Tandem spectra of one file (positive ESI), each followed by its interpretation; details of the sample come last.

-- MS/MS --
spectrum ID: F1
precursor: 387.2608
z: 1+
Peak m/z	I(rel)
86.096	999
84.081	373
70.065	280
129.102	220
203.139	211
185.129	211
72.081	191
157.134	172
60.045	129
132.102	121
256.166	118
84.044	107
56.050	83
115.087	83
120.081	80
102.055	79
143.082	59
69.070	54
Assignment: Peaks explained: 203.139 C9H19N2O3+, 185.129 C9H17N2O2+, 129.102 C6H13N2O+, 86.096 C5H12N+, 84.081 C5H10N+, 70.065 C4H8N+. Likely formula C18H34N4O5 ([M+H]+, ion C18H35N4O5+). RT = 144 s.
Possible structures for C18H34N4O5 [M+H]+ (probability): CCC(C)C(N)C(=O)NC(C)C(=O)NC(C)C(=O)NC(C(=O)O)C(C)CC, p=9%; CCC(C)C(NC(=O)C(NC(=O)C(C)NC(=O)C(C)N)C(C)CC)C(=O)O, p=6%; CCC(C)C(NC(=O)C(C)NC(=O)C(C)NC(=O)C(N)CC(C)C)C(=O)O (in silico), p=3%; none of these, p=82%

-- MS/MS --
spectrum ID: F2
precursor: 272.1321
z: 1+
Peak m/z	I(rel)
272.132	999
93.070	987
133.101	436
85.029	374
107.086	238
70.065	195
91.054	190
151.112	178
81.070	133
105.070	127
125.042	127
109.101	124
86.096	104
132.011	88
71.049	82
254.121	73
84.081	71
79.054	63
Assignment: Fragments: 133.101 C10H13+, 107.086 C8H11+, 93.070 C7H9+, 85.029 C4H5O2+. Formula C13H21NO3S ([M+H]+), rings plus double bonds: 4. No structure assigned. RT = 146 s

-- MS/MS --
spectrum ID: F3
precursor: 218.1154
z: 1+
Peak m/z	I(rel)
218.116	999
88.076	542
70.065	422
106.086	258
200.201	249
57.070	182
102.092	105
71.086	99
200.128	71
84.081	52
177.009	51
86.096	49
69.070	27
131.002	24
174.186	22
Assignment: Ion formula C11H17NNaO2+; adduct and structure open. Another ion of the same compound would help confirm this. RT = 149 s

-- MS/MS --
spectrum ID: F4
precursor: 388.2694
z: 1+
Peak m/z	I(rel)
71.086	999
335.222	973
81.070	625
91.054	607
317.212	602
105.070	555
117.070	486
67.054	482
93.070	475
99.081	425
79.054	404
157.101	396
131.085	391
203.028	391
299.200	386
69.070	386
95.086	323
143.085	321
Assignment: Main product ions: 335.222 C20H31O4+, 317.212 C20H29O3+, 105.070 C8H9+, 91.054 C7H7+, 81.070 C6H9+, 71.086 C5H11+. Ion formula C20H38NO6+; adduct and structure open. RT = 158 s

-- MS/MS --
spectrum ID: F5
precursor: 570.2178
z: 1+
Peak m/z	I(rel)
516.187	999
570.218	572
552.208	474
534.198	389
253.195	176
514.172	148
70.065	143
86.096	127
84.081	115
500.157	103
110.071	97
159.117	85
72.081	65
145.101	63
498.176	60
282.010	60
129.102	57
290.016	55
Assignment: Main product ions: 552.208 C26H34NO12+, 534.198 C26H32NO11+, 516.187 C26H30NO10+, 253.195 C19H25+, 86.096 C5H12N+, 70.065 C4H8N+. Precursor ion composition C26H36NO13+; no structure assigned. RT = 159 s

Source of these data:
Source: Mus musculus
Mass spectrometer: Q Exactive
Setting: 5 cm from anus
Time: 12 days post infection
Treatment: Trypanosoma cruzi infection
Method: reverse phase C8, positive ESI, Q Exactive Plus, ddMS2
Material: large intestine tissue
Health: Chagas disease
Data set: Mice GIMap Large-Intestine Positive
